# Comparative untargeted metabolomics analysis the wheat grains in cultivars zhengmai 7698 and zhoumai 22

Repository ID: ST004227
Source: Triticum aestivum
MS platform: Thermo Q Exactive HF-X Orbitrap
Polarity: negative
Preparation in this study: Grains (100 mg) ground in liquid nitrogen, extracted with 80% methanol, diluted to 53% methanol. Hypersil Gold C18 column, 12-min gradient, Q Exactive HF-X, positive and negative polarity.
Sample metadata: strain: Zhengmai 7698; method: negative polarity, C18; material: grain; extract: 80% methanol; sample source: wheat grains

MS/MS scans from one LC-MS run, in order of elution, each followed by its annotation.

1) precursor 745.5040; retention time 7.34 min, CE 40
78.9580: 185 O3P-; 152.9946: 162 C3H6O5P-; 255.2330: 512; 279.2330: 999; 281.2480: 147; 282.2553: 115; 300.9700: 145; 301.0145: 117; 710.2823: 46; 745.5024: 164 precursor
Assignment: [M-H]- of PG 16:0_18:2, C40H75O10P (rule-based lipid annotation).

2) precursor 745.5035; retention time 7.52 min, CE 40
78.9578: 236 O3P-; 152.9949: 150 C3H6O5P-; 255.2331: 550; 279.2328: 999; 281.2515: 109; 282.2545: 94; 300.9733: 162; 301.0161: 70; 709.7637: 56; 745.5108: 140
Assignment: Lipid: PG 16:0_18:2 (C40H75O10P, [M-H]-). Double-bond positions are not determined.

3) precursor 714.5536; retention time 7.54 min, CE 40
59.0127: 999 C2H3O2-; 71.0128: 343 C3H3O2-; 89.0232: 559 C3H5O3-; 101.0232: 293 C4H5O3-; 113.0244: 169 C5H5O3-; 119.0350: 256 C4H7O4-; 179.0577: 164 C9H9NO3-•; 534.4887: 302; 552.5042: 145; 714.5573: 383
Assignment: Likely formula C40H77NO9 ([M-H]-, ion C40H76NO9-).

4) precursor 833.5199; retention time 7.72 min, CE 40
78.9579: 999 O3P-; 96.9693: 198 H2O4P-; 152.9964: 403; 216.7460: 789; 216.7712: 175; 223.0060: 139; 241.0114: 520; 255.2330: 924; 279.2321: 837 C18H31O2-; 300.9802: 297
Assignment: Head-group and chain ions give phosphatidylinositol: PI 16:0_18:2, C43H79O13P, [M-H]-.

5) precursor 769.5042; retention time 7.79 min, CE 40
78.9582: 161 O3P-; 142.1842: 65; 152.9959: 129; 279.2328: 999; 280.2409: 290; 281.2489: 465; 282.2528: 332; 300.9705: 225; 301.0126: 146; 744.1261: 86
Assignment: Head-group and chain ions give phosphatidylglycerol (or its isomer BMP): PG 18:2_18:2, C42H75O10P, [M-H]-.

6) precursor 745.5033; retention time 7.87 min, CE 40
78.9578: 214 O3P-; 152.9943: 152 C3H6O5P-; 215.9271: 137; 215.9534: 84; 255.2329: 496; 279.2330: 999; 281.2500: 127; 282.2518: 112; 300.9810: 49; 745.4985: 140 precursor
Assignment: Lipid: PG 16:0_18:2 (C40H75O10P, [M-H]-). Chain lengths come from the fragments; sn-positions and double-bond positions are open.

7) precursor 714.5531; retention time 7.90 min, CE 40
59.0126: 999 C2H3O2-; 71.0127: 428 C3H3O2-; 89.0232: 575 C3H5O3-; 101.0231: 252 C4H5O3-; 113.0242: 190 C5H5O3-; 119.0340: 413 C4H7O4-; 179.0555: 219 C6H11O6-; 300.9877: 188; 534.4921: 308; 714.5552: 369 precursor
Assignment: Composition C40H76NO9-; not identified further.

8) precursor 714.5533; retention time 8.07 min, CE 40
59.0127: 999 C2H3O2-; 71.0128: 478 C3H3O2-; 89.0233: 534 C3H5O3-; 101.0231: 264 C4H5O3-; 113.0246: 196; 119.0350: 251 C4H7O4-; 179.0580: 226 C9H9NO3-•; 300.9966: 450; 534.4893: 320; 714.5519: 360 precursor
Assignment: Composition C40H76NO9-; not identified further.

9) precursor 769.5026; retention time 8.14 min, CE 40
78.9584: 130 O3P-; 152.9951: 76 C3H6O5P-; 213.9268: 33; 214.2497: 391; 279.2331: 999; 280.2363: 185; 281.2485: 287; 282.2514: 166; 301.0003: 129; 769.5114: 51
Assignment: Fragments are those of a phosphatidylglycerol (or its isomer BMP). Mass fits PG 18:2_18:2, C42H75O10P, as [M-H]-.

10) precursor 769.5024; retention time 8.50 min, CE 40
78.9577: 85 O3P-; 152.9955: 93 C3H6O5P-; 279.2330: 999; 280.2356: 148; 281.2487: 274; 282.2527: 152; 300.9632: 45; 301.0055: 84; 710.6885: 42; 769.5129: 40
Assignment: Level 3: PG 18:2_18:2 | C42H75O10P | [M-H]-.

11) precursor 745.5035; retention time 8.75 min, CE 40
78.9578: 168 O3P-; 152.9948: 149 C3H6O5P-; 171.0063: 39; 215.9218: 248; 255.2329: 428; 279.2329: 999; 281.2520: 85; 282.2562: 72; 300.9778: 49; 745.5048: 140 precursor
Assignment: phosphatidylglycerol (or its isomer BMP); PG 16:0_18:2; C40H75O10P; [M-H]-.

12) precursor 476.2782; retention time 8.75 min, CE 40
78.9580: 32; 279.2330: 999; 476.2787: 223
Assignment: Level 3: LPE 18:2 | C23H44NO7P | [M-H]-.

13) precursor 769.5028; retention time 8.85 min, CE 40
78.9580: 206 O3P-; 152.9949: 94 C3H6O5P-; 168.0439: 35; 279.2002: 35; 279.2329: 999; 280.2359: 287; 281.2488: 474; 282.2521: 323; 301.0015: 165; 709.8998: 45
Assignment: phosphatidylglycerol (or its isomer BMP); PG 18:2_18:2; C42H75O10P; [M-H]-. Double-bond positions are not determined.

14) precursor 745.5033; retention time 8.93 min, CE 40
78.9578: 181 O3P-; 152.9949: 165 C3H6O5P-; 215.9225: 259; 255.2329: 464; 279.1996: 34; 279.2330: 999; 281.2536: 72; 282.2548: 50; 300.9865: 87; 745.5058: 191
Assignment: Head-group and chain ions give phosphatidylglycerol (or its isomer BMP): PG 16:0_18:2, C40H75O10P, [M-H]-.

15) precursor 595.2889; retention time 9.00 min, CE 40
78.9578: 287 O3P-; 96.9694: 55 H2O4P-; 150.9805: 18; 152.9950: 564 C3H6O5P-; 223.0014: 68; 241.0116: 148; 279.2330: 454; 300.9958: 96; 315.0488: 84 C16H11O7-; 595.2896: 999 precursor
Assignment: lysophosphatidylinositol; LPI 18:2; C27H49O12P; [M-H]-.

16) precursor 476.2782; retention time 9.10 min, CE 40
52.9192: 39; 78.9579: 675 O3P-; 96.9685: 59 H2O4P-; 152.9949: 155 C3H6O5P-; 171.0058: 179 C3H8O6P-; 196.0404: 30; 279.2329: 280; 301.0097: 20; 476.2785: 999 precursor
Assignment: Lipid: LPE 18:2 (C23H44NO7P, [M-H]-).

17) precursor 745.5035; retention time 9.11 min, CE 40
78.9578: 151 O3P-; 135.1223: 38; 152.9945: 163 C3H6O5P-; 214.2082: 491; 214.2335: 40; 255.2323: 486 C16H31O2-; 279.2330: 999; 281.2511: 69; 300.9831: 140; 745.5015: 165 precursor
Assignment: Lipid: PG 16:0_18:2 (C40H75O10P, [M-H]-).

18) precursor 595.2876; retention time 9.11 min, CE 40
78.9579: 300 O3P-; 96.9690: 63 H2O4P-; 112.9858: 94; 152.9948: 444 C3H6O5P-; 241.0113: 233; 279.2326: 407; 301.0032: 138; 315.0529: 42; 357.3662: 34; 595.2891: 999 precursor
Assignment: lysophosphatidylinositol; LPI 18:2; C27H49O12P; [M-H]-.

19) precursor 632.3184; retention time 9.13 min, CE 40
112.9845: 999 C2H2NaO4-; 178.0549: 75; 300.9746: 212; 318.1317: 88 C17H20NO5-; 423.8093: 95; 484.1237: 107; 489.8556: 99
Assignment: Composition C28H52NNaO11P-; not identified further. This ion alone may not settle the call.

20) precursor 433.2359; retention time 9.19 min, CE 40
78.9579: 399 O3P-; 96.9685: 48 H2O4P-; 152.9950: 999 C3H6O5P-; 171.0056: 38; 218.0594: 39; 433.2362: 240 precursor
Assignment: Composition C21H38O7P-; not identified further. Class: Glycerophospholipids.

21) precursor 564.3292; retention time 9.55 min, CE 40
56.0341: 37; 78.9578: 144 O3P-; 224.0719: 71; 279.2329: 839; 281.2484: 102; 282.2516: 183; 300.9909: 171; 504.3098: 999
Assignment: Fragments are those of a lysophosphatidylcholine. Mass fits LPC 18:2, C26H50NO7P, as [M+HCOO]-.

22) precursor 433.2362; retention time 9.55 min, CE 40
78.9579: 481 O3P-; 96.9691: 63 H2O4P-; 152.9950: 999 C3H6O5P-; 159.1250: 43; 160.9778: 48; 171.0075: 40; 284.9787: 104; 300.9615: 87; 301.0027: 210; 433.2349: 262 precursor
Assignment: Likely formula C21H39O7P ([M-H]-, ion C21H38O7P-). Class: Glycerophospholipids.

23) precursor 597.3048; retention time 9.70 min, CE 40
78.9579: 341 O3P-; 96.9687: 58 H2O4P-; 152.9950: 594 C3H6O5P-; 223.0019: 71; 241.0118: 149; 281.2487: 463; 300.9990: 85; 315.0486: 70; 545.7317: 23; 597.3051: 999 precursor
Assignment: Lipid: LPI 18:1 (C27H51O12P, [M-H]-).

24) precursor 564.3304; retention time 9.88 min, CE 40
65.0084: 125; 112.9857: 117; 213.1718: 129; 213.2703: 118; 279.2319: 578 C18H31O2-; 300.9678: 123; 301.0081: 201; 504.3085: 999
Assignment: Fragments are those of a lysophosphatidylcholine. Mass fits LPC 18:2, C26H50NO7P, as [M+HCOO]-.

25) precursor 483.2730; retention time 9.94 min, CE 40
78.9579: 119 O3P-; 112.9845: 151; 152.9950: 278 C3H6O5P-; 227.0330: 42; 255.2330: 999; 279.2333: 138; 300.9897: 68; 347.2205: 180 C21H31O4-; 483.2728: 965 precursor
Assignment: Level 3: LPG 16:0 | C22H45O9P | [M-H]-.

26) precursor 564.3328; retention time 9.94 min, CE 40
78.9584: 131 O3P-; 112.9852: 171; 157.0129: 156 C6H5O5-; 224.8056: 105; 279.2317: 620 C18H31O2-; 300.9753: 407; 301.0162: 225; 378.1169: 112; 395.9479: 103; 504.3098: 999
Assignment: LPC 18:2, C26H50NO7P, [M+HCOO]-; lysophosphatidylcholine by its class-specific fragments.

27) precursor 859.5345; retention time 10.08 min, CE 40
78.9578: 999 O3P-; 96.9690: 237 H2O4P-; 107.0399: 145; 152.9967: 397; 223.0031: 163; 241.0152: 484; 279.2321: 667 C18H31O2-; 281.2477: 813 C18H33O2-; 300.9658: 248; 301.0070: 368
Assignment: Likely formula C45H81O13P ([M-H]-, ion C45H80O13P-).

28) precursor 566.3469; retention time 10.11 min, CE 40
78.9586: 366 O3P-; 81.9265: 81; 158.9794: 101 C4HNO6-•; 281.2487: 999; 300.9697: 316; 301.0116: 203; 398.4882: 85; 506.3251: 985
Assignment: Lipid: LPC 18:1 (C26H52NO7P, [M+HCOO]-).

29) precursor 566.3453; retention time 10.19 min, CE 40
50.0345: 124; 52.9098: 120; 227.7666: 131; 281.2485: 999; 300.9939: 427; 506.3234: 931 C25H49NO7P-; 559.5066: 154
Assignment: Lipid: LPC 18:1 (C26H52NO7P, [M+HCOO]-).

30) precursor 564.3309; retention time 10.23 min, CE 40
101.0668: 77; 112.9852: 169; 215.1490: 999; 222.9222: 77; 279.2316: 542 C18H31O2-; 300.9807: 271; 301.0164: 92; 504.3083: 507 C25H47NO7P-
Assignment: lysophosphatidylcholine; LPC 18:2; C26H50NO7P; [M+HCOO]-.
